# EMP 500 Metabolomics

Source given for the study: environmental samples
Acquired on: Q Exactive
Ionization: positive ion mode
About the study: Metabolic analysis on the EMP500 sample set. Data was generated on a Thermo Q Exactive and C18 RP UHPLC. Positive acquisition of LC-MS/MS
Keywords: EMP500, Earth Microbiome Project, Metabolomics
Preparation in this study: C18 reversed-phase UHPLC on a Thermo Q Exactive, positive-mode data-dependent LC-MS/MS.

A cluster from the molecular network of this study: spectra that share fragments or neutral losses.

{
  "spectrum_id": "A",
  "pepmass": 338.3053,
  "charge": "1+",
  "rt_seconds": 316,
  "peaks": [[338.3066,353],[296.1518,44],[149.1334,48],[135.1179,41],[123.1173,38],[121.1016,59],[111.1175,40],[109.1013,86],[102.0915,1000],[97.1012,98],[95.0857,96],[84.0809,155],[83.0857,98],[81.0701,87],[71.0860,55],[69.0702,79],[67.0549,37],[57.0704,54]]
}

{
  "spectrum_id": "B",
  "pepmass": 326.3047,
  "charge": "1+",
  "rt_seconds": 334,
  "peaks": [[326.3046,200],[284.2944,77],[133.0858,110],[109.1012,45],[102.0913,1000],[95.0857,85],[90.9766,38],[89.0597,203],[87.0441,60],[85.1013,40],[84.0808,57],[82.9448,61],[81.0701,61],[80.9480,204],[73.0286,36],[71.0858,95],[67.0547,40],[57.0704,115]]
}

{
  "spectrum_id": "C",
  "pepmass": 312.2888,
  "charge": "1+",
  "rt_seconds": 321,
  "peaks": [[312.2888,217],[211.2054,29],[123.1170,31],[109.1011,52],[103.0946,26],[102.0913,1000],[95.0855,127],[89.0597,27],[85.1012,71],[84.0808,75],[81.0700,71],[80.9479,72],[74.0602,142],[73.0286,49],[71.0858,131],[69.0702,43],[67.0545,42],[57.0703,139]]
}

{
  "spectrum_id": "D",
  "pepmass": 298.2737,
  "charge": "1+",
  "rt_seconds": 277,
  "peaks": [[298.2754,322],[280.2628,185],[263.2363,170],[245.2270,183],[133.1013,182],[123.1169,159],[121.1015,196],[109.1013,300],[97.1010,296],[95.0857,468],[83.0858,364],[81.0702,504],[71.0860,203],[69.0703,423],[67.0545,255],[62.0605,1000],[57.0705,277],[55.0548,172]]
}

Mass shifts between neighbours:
A = D +C3H4 (40.0317)
A = C +C2H2 (26.0166)
B = C +CH2 (14.0160)

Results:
D: Main product ions: 109.1013 C8H13+, 95.0857 C7H11+, 83.0858 C6H11+, 81.0702 C6H9+, 69.0703 C5H9+, 62.0605 C2H8NO+. [M+H]+ of NAE 16:1, C18H35NO2 (rule-based lipid annotation). Double-bond position and branching are not determined.
A: Assigned ions: 102.0915 C5H12NO+, 97.1012 C7H13+, 83.0857 C6H11+. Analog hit: FA 16:1 amide of valine | [M+H]+ | delta -15.9949 | -O. Ion C21H40NO2+, neutral C21H39NO2. The scaffold is a hypothesis.
C: Fragment formulas: 123.1170 C9H15+, 109.1011 C8H13+, 102.0913 C5H12NO+, 95.0855 C7H11+, 85.1012 C6H13+, 81.0700 C6H9+. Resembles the [M+H]+ spectrum of Val-C14:0 (CCCCCCCCCCCCCC(=O)NC(C(=O)O)C(C)C, m/z 328.2846); the precursor differs by -O. Ion C19H38NO2+, neutral C19H37NO2. The formula is firmer than the structure.
B: Assigned ions: 284.2944 C18H38NO+, 102.0913 C5H12NO+, 95.0857 C7H11+, 81.0701 C6H9+, 71.0858 C5H11+, 57.0704 C4H9+. Composition C20H40NO2+; not identified further. (p = 1.00)
